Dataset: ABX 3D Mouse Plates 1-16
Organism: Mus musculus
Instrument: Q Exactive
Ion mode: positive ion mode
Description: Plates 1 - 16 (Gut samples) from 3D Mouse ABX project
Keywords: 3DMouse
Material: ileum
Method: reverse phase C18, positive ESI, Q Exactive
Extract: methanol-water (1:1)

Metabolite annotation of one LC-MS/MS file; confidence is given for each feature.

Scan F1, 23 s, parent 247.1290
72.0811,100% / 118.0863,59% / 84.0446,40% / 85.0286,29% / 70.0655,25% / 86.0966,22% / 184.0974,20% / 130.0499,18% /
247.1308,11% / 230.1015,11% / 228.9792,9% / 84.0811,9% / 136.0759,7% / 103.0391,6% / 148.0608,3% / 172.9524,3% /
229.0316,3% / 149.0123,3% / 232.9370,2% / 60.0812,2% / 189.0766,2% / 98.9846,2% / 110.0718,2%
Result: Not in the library, but it fragments like gamma-Glutamylleucine (CC(C)CC(NC(=O)CCC(N)C(=O)O)C(=O)O) offset by -14.0157 = -CH2. (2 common, 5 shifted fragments) That gives C10H18N2O5 ([M+H]+). The scaffold is a hypothesis.
Assigned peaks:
247.1308 C10H19N2O5+ (precursor)
184.0974 C9H14NO3+ (loss of CH5NO2)
130.0499 C5H8NO3+
118.0863 C5H12NO2+
86.0966 C5H12N+
84.0446 C4H6NO+
72.0811 C4H10N+

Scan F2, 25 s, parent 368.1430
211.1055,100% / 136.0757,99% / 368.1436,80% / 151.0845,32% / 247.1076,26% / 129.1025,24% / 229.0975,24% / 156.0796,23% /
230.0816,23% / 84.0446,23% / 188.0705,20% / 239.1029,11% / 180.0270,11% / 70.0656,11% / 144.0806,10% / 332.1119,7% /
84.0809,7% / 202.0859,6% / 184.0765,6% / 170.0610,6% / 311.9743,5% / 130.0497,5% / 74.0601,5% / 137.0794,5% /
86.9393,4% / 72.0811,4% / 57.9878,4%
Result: Likely formula C14H23N3O7 ([M+Na]+, ion C14H23N3NaO7+). This ion alone may not settle the call. (p = 0.93).
Assigned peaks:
368.1436 C14H23N3NaO7+ (precursor)
247.1076 C13H15N2O3+
239.1029 C11H15N2O4+
230.0816 C13H12NO3+
229.0975 C13H13N2O2+
211.1055 C8H16N2NaO3+
202.0859 C12H12NO2+
188.0705 C11H10NO2+
184.0765 C12H10NO+
180.0270 C6H7NNaO4+
170.0610 C11H8NO+
151.0845 C6H12N2NaO+
144.0806 C10H10N+
136.0757 C8H10NO+
130.0497 C5H8NO3+
129.1025 C6H13N2O+
84.0809 C5H10N+
84.0446 C4H6NO+
74.0601 C3H8NO+
72.0811 C4H10N+
70.0656 C4H8N+

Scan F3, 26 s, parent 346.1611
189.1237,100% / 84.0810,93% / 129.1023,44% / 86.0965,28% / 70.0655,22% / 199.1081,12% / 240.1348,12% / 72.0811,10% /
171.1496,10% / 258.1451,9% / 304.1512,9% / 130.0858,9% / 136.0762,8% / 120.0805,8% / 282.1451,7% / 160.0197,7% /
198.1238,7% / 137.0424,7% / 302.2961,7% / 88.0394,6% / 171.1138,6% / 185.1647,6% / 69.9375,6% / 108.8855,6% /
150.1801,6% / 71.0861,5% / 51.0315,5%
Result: Likely formula C14H23N3O7 ([M+H]+, ion C14H24N3O7+). (p = 0.96).
Ranked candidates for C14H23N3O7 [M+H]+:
0.11 CC(=O)NCCCCC(NC(=O)C(CC(=O)O)NC(C)=O)C(=O)O (in silico)
0.03 CC(=O)NC(CCCCNC(=O)CC(NC(C)=O)C(=O)O)C(=O)O (in silico)
0.86 other
Assigned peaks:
304.1512 C12H22N3O6+ (loss of C2H2O)
282.1451 C13H20N3O4+ (loss of CH2O2 + H2O)
258.1451 C11H20N3O4+ (loss of C3H4O3)
240.1348 C11H18N3O3+
199.1081 C9H15N2O3+
198.1238 C9H16N3O2+
189.1237 C8H17N2O3+
185.1647 C10H21N2O+
171.1496 C9H19N2O+
171.1138 C8H15N2O2+
136.0762 C8H10NO+
130.0858 C6H12NO2+
129.1023 C6H13N2O+
120.0805 C8H10N+
88.0394 C3H6NO2+
86.0965 C5H12N+
84.0810 C5H10N+
72.0811 C4H10N+
71.0861 C5H11+
70.0655 C4H8N+

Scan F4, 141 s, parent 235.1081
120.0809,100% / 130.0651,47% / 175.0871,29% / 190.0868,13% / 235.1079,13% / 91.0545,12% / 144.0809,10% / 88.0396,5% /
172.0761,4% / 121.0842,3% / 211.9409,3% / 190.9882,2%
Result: Ion formula C12H15N2O3+; adduct and structure open. (p = 0.99).
Ranked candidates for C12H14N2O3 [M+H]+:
0.07 2-benzyl-6-oxo-1,3-diazinane-4-carboxylic acid, O=C1CC(C(=O)O)NC(Cc2ccccc2)N1
0.05 O=C(O)CC1NCC(c2ccccc2)NC1=O (in silico)
0.88 other
Assigned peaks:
235.1079 C12H15N2O3+ (precursor)
190.0868 C11H12NO2+ (loss of CH3NO)
175.0871 C10H11N2O+ (loss of C2H4O2)
144.0809 C10H10N+ (loss of C2H5NO3)
130.0651 C9H8N+
120.0809 C8H10N+
91.0545 C7H7+
88.0396 C3H6NO2+

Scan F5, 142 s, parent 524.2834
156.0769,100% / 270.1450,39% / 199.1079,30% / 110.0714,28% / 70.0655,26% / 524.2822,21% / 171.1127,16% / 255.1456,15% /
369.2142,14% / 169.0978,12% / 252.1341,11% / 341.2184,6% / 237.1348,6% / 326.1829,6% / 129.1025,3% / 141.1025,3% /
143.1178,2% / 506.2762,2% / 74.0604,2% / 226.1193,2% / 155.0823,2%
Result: Likely formula C23H37N7O7 ([M+H]+, ion C23H38N7O7+). (p = 0.93).
Ranked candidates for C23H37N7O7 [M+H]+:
0.18 CC(NC(=O)C1CCCN1C(=O)C(N)C(C)O)C(=O)NC(C(=O)NC(Cc1cnc[nH]1)C(=O)O)C(C)C (in silico)
0.82 other
Assigned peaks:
524.2822 C23H38N7O7+ (precursor)
369.2142 C17H29N4O5+
341.2184 C16H29N4O4+
326.1829 C14H24N5O4+
270.1450 C12H20N3O4+
255.1456 C11H19N4O3+
252.1341 C12H18N3O3+
237.1348 C11H17N4O2+
199.1079 C9H15N2O3+
171.1127 C8H15N2O2+
169.0978 C8H13N2O2+
156.0769 C6H10N3O2+
110.0714 C5H8N3+
70.0655 C4H8N+

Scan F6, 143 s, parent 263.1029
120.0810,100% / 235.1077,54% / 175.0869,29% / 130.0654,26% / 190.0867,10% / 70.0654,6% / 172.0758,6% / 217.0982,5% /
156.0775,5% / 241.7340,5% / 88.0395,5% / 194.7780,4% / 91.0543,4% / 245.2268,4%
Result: Ion formula C13H15N2O4+; adduct and structure open. (p = 1.00).
Ranked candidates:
0.30 Asp-Phe, NC(CC(=O)O)C(=O)NC(Cc1ccccc1)C(=O)O as [M+H-H2O]+
0.17 O=C(O)CC1NC(=O)C(Cc2ccccc2)NC1=O as [M+H]+
0.04 6-amino-3-benzyl-1,4-oxazocane-2,5,8-trione, NC1CC(=O)OC(=O)C(Cc2ccccc2)NC1=O as [M+H]+
0.49 other
Assigned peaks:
235.1077 C12H15N2O3+ (loss of CO)
217.0982 C12H13N2O2+ (loss of CH2O2)
190.0867 C11H12NO2+ (loss of C2H3NO2)
175.0869 C10H11N2O+ (loss of C3H4O3)
172.0758 C11H10NO+ (loss of C2H5NO3)
130.0654 C9H8N+
120.0810 C8H10N+
91.0543 C7H7+
88.0395 C3H6NO2+
70.0654 C4H8N+

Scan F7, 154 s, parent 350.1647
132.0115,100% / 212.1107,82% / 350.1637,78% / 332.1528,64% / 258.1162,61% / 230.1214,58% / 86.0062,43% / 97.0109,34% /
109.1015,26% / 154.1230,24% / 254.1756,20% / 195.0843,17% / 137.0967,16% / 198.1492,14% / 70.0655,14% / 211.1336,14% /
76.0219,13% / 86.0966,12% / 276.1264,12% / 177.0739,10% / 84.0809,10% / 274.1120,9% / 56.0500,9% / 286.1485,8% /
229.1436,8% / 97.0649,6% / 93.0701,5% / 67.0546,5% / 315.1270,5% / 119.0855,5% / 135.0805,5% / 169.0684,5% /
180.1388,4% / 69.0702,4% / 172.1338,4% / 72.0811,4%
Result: Likely formula C15H27NO6S ([M+H]+, ion C15H28NO6S+). (p = 0.92).
Ranked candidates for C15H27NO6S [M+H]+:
0.21 O=C(CCCCCCCC1NC(C(=O)O)CS1)OCC(O)CO (in silico)
0.79 other
Assigned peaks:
350.1637 C15H28NO6S+ (precursor)
332.1528 C15H26NO5S+ (loss of H2O)
315.1270 C15H23O5S+ (loss of H2O + NH3)
286.1485 C14H24NO3S+ (loss of CH2O2 + H2O)
276.1264 C12H22NO4S+ (loss of C3H6O2)
274.1120 C12H20NO4S+ (loss of C3H8O2)
258.1162 C12H20NO3S+ (loss of C3H8O3)
254.1756 C14H24NO3+ (loss of CH4O3S)
230.1214 C11H20NO2S+
229.1436 C12H21O4+
212.1107 C11H18NOS+
211.1336 C12H19O3+
198.1492 C11H20NO2+
180.1388 C11H18NO+
177.0739 C11H13S+
172.1338 C9H18NO2+
169.0684 C9H13OS+
154.1230 C9H16NO+
137.0967 C9H13O+
135.0805 C9H11O+
132.0115 C4H6NO2S+
119.0855 C9H11+
109.1015 C8H13+
97.0649 C6H9O+
97.0109 C5H5S+
93.0701 C7H9+
86.0966 C5H12N+
86.0062 C3H4NS+
84.0809 C5H10N+
76.0219 C2H6NS+
72.0811 C4H10N+
70.0655 C4H8N+
69.0702 C5H9+
67.0546 C5H7+
56.0500 C3H6N+

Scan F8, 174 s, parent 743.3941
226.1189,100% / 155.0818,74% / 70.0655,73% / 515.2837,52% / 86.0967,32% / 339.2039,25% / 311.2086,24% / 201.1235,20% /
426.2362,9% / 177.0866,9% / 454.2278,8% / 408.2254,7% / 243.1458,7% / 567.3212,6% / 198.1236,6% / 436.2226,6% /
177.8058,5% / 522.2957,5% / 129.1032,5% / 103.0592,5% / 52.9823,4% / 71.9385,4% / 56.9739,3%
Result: Likely formula C32H54N8O12 ([M+H]+, ion C32H55N8O12+). (p = 0.96).
Assigned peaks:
426.2362 C19H32N5O6+
408.2254 C19H30N5O5+
311.2086 C15H27N4O3+
243.1458 C10H19N4O3+
226.1189 C10H16N3O3+
201.1235 C9H17N2O3+
198.1236 C9H16N3O2+
177.0866 C6H13N2O4+
155.0818 C7H11N2O2+
129.1032 C6H13N2O+
86.0967 C5H12N+
70.0655 C4H8N+

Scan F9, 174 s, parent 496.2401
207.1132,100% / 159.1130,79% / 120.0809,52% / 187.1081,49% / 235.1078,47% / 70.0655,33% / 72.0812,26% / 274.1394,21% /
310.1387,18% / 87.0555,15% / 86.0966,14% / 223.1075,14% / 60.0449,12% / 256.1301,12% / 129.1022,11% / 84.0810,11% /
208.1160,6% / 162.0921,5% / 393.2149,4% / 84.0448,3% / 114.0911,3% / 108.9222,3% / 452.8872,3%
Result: Likely formula C22H33N5O8 ([M+H]+, ion C22H34N5O8+). Likely class: Polypeptides. (p = 0.99).
Ranked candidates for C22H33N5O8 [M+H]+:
0.22 CC(C)C(NC(=O)C(N)CO)C(=O)NC(CO)C(=O)NC(Cc1ccccc1)C(=O)NCC(=O)O (in silico)
0.78 other
Assigned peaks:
274.1394 C11H20N3O5+
256.1301 C11H18N3O4+
235.1078 C12H15N2O3+
223.1075 C11H15N2O3+
207.1132 C11H15N2O2+
187.1081 C8H15N2O3+
162.0921 C10H12NO+
159.1130 C7H15N2O2+
129.1022 C6H13N2O+
120.0809 C8H10N+
87.0555 C3H7N2O+
86.0966 C5H12N+
84.0810 C5H10N+
72.0812 C4H10N+
70.0655 C4H8N+
60.0449 C2H6NO+

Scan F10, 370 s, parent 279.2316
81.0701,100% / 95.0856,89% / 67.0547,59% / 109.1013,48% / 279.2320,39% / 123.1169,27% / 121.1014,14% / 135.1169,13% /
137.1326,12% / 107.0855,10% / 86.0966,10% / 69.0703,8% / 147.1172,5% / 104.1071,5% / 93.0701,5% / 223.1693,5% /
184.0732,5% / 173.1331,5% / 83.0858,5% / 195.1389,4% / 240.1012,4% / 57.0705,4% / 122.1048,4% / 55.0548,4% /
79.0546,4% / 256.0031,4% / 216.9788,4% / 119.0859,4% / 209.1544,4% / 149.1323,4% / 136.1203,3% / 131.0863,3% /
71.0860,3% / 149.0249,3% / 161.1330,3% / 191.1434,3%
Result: Lipid FA 18:3 (C18H30O2, [M+H]+), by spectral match. The chain is known only by its carbons and double bonds.
Assigned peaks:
279.2320 C18H31O2+ (precursor)
223.1693 C14H23O2+ (loss of C4H8)
209.1544 C13H21O2+ (loss of C5H10)
195.1389 C12H19O2+ (loss of C6H12)
191.1434 C13H19O+ (loss of C5H12O)
161.1330 C12H17+
149.1323 C11H17+
147.1172 C11H15+
137.1326 C10H17+
135.1169 C10H15+
131.0863 C10H11+
123.1169 C9H15+
121.1014 C9H13+
119.0859 C9H11+
109.1013 C8H13+
107.0855 C8H11+
95.0856 C7H11+
93.0701 C7H9+
83.0858 C6H11+
81.0701 C6H9+
79.0546 C6H7+
69.0703 C5H9+
67.0547 C5H7+
55.0548 C4H7+

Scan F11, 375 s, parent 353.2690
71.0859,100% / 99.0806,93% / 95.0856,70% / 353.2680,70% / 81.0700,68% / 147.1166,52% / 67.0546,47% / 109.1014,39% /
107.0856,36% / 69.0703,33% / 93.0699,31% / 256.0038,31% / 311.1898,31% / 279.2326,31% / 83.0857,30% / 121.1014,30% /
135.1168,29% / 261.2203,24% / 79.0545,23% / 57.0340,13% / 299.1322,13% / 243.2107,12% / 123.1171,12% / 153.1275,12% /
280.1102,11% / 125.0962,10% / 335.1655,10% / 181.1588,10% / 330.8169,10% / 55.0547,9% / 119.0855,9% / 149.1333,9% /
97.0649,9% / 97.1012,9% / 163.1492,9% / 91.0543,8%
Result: Ion formula C21H37O4+; adduct and structure open. (p = 1.00).
Assigned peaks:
353.2680 C21H37O4+ (precursor)
279.2326 C18H31O2+ (loss of C3H6O2)
243.2107 C18H27+
181.1588 C12H21O+
163.1492 C12H19+
153.1275 C10H17O+
149.1333 C11H17+
147.1166 C11H15+
135.1168 C10H15+
125.0962 C8H13O+
123.1171 C9H15+
121.1014 C9H13+
119.0855 C9H11+
109.1014 C8H13+
107.0856 C8H11+
99.0806 C6H11O+
97.1012 C7H13+
97.0649 C6H9O+
95.0856 C7H11+
93.0699 C7H9+
91.0543 C7H7+
83.0857 C6H11+
81.0700 C6H9+
79.0545 C6H7+
71.0859 C5H11+
69.0703 C5H9+
67.0546 C5H7+
57.0340 C3H5O+
55.0547 C4H7+

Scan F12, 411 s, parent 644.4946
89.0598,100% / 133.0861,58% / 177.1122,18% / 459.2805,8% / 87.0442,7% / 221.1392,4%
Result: Likely formula C32H66O11 ([M+NH4]+, ion C32H70NO11+). Likely class: Organooxygen compounds. (p = 0.90).
Ranked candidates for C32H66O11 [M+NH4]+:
0.37 CCCCCCCCCCCCOCCOCCOCCOCCOCCOCCOCCOCCOCCOCCO
0.06 CC(C)CC(C)CC(CC(C)C)OCCOCCOCCOCCOCCOCCOCCOCCOCCOCCO
0.04 CCCCCCCCCCC(C)OCCOCCOCCOCCOCCOCCOCCOCCOCCOCCO (in silico)
0.53 other
Assigned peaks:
459.2805 C20H43O11+
221.1392 C10H21O5+
177.1122 C8H17O4+
133.0861 C6H13O3+
89.0598 C4H9O2+
87.0442 C4H7O2+
